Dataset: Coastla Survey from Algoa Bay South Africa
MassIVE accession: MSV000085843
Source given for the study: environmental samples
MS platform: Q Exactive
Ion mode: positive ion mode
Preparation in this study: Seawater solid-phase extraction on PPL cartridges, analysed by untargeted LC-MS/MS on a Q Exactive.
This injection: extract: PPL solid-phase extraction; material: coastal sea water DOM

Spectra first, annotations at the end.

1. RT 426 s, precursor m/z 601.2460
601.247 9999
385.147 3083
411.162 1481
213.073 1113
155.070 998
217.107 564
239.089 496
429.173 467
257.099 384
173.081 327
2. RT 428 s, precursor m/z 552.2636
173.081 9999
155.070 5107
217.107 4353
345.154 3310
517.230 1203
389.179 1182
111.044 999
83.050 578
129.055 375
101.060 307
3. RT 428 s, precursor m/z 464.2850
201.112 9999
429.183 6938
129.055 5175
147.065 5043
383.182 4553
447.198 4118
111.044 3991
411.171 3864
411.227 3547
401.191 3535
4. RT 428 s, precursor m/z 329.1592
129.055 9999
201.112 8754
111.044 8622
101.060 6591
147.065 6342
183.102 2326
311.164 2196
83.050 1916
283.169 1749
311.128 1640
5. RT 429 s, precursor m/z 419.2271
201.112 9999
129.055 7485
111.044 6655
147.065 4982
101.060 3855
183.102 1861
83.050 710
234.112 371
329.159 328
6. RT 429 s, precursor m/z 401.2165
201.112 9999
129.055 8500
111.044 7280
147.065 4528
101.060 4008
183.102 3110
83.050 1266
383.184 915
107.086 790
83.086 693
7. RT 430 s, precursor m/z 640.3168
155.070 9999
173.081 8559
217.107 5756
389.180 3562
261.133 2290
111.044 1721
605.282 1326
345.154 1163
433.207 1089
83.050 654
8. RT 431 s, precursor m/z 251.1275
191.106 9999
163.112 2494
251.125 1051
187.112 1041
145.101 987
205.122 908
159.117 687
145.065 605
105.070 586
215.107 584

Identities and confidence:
1 (601.2460): C26H42NaO14+; most likely C26H42O14 as [M+Na]+. No structure assigned.
Annotated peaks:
m/z 155.070 C8H11O3+
m/z 173.081 C8H13O4+
m/z 213.073 C8H14NaO5+
m/z 217.107 C10H17O5+
m/z 239.089 C10H16NaO5+
m/z 257.099 C10H18NaO6+
m/z 385.147 C16H26NaO9+
m/z 411.162 C18H28NaO9+ (loss of C8H14O5)
m/z 429.173 C18H30NaO10+ (loss of C8H12O4)
m/z 601.247 C26H42NaO14+ (precursor)
Possible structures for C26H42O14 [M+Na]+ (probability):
O=C(O)CCCCC(=O)OCCOCCOC(=O)CCCCC(=O)OCCOCCOC(=O)CCCCC(=O)O (in silico): 0.09
O=C(CCCCC(=O)OCCOC(=O)CCCCC(=O)OCCOC(=O)CCCCC(=O)OCCO)OCCO (in silico): 0.03
other: 0.88
2 (552.2636): C24H42NO13+; most likely C24H38O13 as [M+NH4]+. No structure assigned. Class: Carboxylic acids and derivatives.
Annotated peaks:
m/z 83.050 C5H7O+
m/z 111.044 C6H7O2+
m/z 155.070 C8H11O3+
m/z 173.081 C8H13O4+
m/z 217.107 C10H17O5+
m/z 345.154 C16H25O8+
Possible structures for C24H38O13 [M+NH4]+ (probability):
O=C(O)CCCCC(=O)OCCOC(=O)CCCCC(=O)OCCOC(=O)CCCCC(=O)OCCO (in silico): 0.08
O=C(O)CCCCC(=O)OCCOCCOC(=O)CCCCC(=O)OCCOC(=O)CCCCC(=O)O (in silico): 0.03
other: 0.89
3 (464.2850): The ion is C22H42NO9+.
Annotated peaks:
m/z 111.044 C6H7O2+
m/z 129.055 C6H9O3+
m/z 147.065 C6H11O4+
m/z 201.112 C10H17O4+
4 (329.1592): The ion is C16H25O7+.
Annotated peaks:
m/z 83.050 C5H7O+
m/z 101.060 C5H9O2+
m/z 111.044 C6H7O2+
m/z 129.055 C6H9O3+
m/z 147.065 C6H11O4+ (loss of C10H14O3)
m/z 183.102 C10H15O3+ (loss of C6H10O4)
m/z 201.112 C10H17O4+ (loss of C6H8O3)
Possible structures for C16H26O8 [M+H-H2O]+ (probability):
6-[4-(5-carboxypentanoyloxy)butoxy]-6-oxohexanoic acid, O=C(O)CCCCC(=O)OCCCCOC(=O)CCCCC(=O)O: 0.16
6-[3-(5-carboxypentanoyloxy)butoxy]-6-oxohexanoic acid, CC(CCOC(=O)CCCCC(=O)O)OC(=O)CCCCC(=O)O: 0.12
CC(COC(=O)CCCCC(=O)O)COC(=O)CCCCC(=O)O: 0.12
other: 0.60
5 (419.2271): Formula C20H34O9, ion [M+H]+. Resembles (AA-BD)2 linear (O=C(O)CCCCC(=O)OCCCCOC(=O)CCCCC(=O)OCCCCO) but not peak for peak; possibly an isomer.
Annotated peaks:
m/z 83.050 C5H7O+
m/z 101.060 C5H9O2+
m/z 111.044 C6H7O2+
m/z 129.055 C6H9O3+
m/z 147.065 C6H11O4+
m/z 183.102 C10H15O3+
m/z 201.112 C10H17O4+
m/z 329.159 C16H25O7+ (loss of C4H10O2)
6 (401.2165): The ion is C20H33O8+.
Annotated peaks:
m/z 83.050 C5H7O+
m/z 83.086 C6H11+
m/z 101.060 C5H9O2+
m/z 107.086 C8H11+
m/z 111.044 C6H7O2+
m/z 129.055 C6H9O3+
m/z 147.065 C6H11O4+
m/z 183.102 C10H15O3+
m/z 201.112 C10H17O4+
7 (640.3168): C28H50NO15+; most likely C28H46O15 as [M+NH4]+. No structure assigned.
Annotated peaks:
m/z 83.050 C5H7O+
m/z 111.044 C6H7O2+
m/z 155.070 C8H11O3+
m/z 173.081 C8H13O4+
m/z 217.107 C10H17O5+
m/z 261.133 C12H21O6+
m/z 345.154 C16H25O8+
m/z 389.180 C18H29O9+
m/z 433.207 C20H33O10+
m/z 605.282 C28H45O14+ (loss of H2O + NH3)
8 (251.1275): C14H19O4+; most likely C14H18O4 as [M+H]+. No structure assigned.
Annotated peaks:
m/z 105.070 C8H9+ (loss of C6H10O4)
m/z 145.065 C10H9O+ (loss of C4H10O3)
m/z 145.101 C11H13+ (loss of C3H6O4)
m/z 159.117 C12H15+ (loss of C2H4O4)
m/z 163.112 C11H15O+ (loss of C3H4O3)
m/z 187.112 C13H15O+ (loss of CH2O2 + H2O)
m/z 191.106 C12H15O2+ (loss of C2H4O2)
m/z 205.122 C13H17O2+ (loss of CH2O2)
m/z 215.107 C14H15O2+ (loss of 2 H2O)
m/z 251.125 C14H19O4+ (precursor)
